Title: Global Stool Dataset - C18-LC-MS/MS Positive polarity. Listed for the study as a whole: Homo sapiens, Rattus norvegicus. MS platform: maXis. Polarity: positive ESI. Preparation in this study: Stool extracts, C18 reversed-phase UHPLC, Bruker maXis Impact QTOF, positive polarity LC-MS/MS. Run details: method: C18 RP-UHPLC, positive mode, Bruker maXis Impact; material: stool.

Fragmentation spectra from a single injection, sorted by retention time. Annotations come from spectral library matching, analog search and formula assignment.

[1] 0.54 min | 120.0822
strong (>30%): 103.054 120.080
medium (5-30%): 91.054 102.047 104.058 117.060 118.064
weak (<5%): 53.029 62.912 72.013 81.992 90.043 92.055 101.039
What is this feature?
Composition C8H10N+; not identified further.

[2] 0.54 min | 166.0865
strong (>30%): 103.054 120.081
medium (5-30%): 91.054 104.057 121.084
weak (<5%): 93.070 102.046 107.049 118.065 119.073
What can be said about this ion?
Putatively Phenylalanine (C9H11NO2, [M+H]+): NC(Cc1ccccc1)C(=O)O

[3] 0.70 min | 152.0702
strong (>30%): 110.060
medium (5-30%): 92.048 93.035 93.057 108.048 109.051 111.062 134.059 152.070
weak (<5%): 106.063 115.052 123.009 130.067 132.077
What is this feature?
Best structure, with high confidence: Acetaminophen, CC(=O)Nc1ccc(O)cc1 (C8H9NO2, [M+H]+).
Chance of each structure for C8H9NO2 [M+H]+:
  Acetaminophen, CC(=O)Nc1ccc(O)cc1 (0.92)
  something else (0.08)

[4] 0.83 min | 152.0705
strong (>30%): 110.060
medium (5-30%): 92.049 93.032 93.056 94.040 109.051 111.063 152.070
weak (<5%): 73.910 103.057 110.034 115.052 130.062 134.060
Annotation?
Composition C8H10NO2+; not identified further.

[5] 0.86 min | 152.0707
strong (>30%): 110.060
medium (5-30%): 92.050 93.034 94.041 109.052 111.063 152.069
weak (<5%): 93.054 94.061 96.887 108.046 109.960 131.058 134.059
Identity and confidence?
Best structure, with high confidence: Acetaminophen, CC(=O)Nc1ccc(O)cc1 (C8H9NO2, [M+H]+).
Chance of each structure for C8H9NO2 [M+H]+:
  Acetaminophen, CC(=O)Nc1ccc(O)cc1 (0.93)
  something else (0.07)

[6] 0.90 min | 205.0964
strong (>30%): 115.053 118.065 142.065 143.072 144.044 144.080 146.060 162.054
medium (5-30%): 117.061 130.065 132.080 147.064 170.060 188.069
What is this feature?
[M+H]+ of C11H12N2O2. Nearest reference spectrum Tryptophan, c1[nH]c2ccccc2c1CC(N)C(=O)O; the fit is partial, so an isomer is as likely.

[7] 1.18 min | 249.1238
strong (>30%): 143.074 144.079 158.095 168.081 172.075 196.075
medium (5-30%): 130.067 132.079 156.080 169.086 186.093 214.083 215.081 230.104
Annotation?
Likely formula C13H16N2O3 ([M+H]+, ion C13H17N2O3+).
Chance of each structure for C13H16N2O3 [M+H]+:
  2-amino-3-[2-(2-hydroxyethyl)-1H-indol-3-yl]propanoic acid, NC(Cc1c(CCO)[nH]c2ccccc12)C(=O)O (0.26)
  NC(CC12COCC1Nc1ccccc12)C(=O)O (0.06)
  NC(CC12CCOC1Nc1ccccc12)C(=O)O (0.04)
  NC(CC12OCCC1Nc1ccccc12)C(=O)O (0.04)
  something else (0.60)

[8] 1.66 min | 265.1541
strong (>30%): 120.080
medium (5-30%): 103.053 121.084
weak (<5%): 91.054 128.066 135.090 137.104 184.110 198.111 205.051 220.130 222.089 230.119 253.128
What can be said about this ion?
Likely formula C14H20N2O3 ([M+H]+, ion C14H21N2O3+).
Chance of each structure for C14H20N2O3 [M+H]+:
  CCOC(=O)C(C)NC(=O)C(N)Cc1ccccc1 (0.15)
  Phenylalanylvaline, CC(C)C(NC(=O)C(N)Cc1ccccc1)C(=O)O (0.06)
  something else (0.79)

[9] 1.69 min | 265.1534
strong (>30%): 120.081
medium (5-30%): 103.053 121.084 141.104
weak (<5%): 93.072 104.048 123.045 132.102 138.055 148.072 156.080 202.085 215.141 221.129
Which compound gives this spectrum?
Likely formula C14H20N2O3 ([M+H]+, ion C14H21N2O3+).

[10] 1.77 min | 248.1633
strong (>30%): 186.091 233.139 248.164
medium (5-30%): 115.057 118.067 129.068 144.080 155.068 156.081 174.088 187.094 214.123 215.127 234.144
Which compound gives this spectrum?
Composition C15H22NO2+; not identified further.

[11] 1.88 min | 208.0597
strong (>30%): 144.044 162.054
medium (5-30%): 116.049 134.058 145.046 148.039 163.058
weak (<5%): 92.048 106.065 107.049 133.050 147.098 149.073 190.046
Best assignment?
Likely formula C10H9NO4 ([M+H]+, ion C10H10NO4+).
Chance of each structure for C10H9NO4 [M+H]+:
  2-(7-hydroxy-2-oxo-1,3-dihydroindol-3-yl)acetic acid, O=C(O)CC1C(=O)Nc2c(O)cccc21 (0.14)
  2-(6-hydroxy-2-oxo-1,3-dihydroindol-3-yl)acetic acid, O=C(O)CC1C(=O)Nc2cc(O)ccc21 (0.05)
  2-(5-hydroxy-2-oxo-1,3-dihydroindol-3-yl)acetic acid, O=C(O)CC1C(=O)Nc2ccc(O)cc21 (in silico) (0.03)
  something else (0.78)

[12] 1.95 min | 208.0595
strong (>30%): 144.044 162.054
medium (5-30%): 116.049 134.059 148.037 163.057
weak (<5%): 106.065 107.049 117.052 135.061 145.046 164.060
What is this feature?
Composition C10H10NO4+; not identified further.
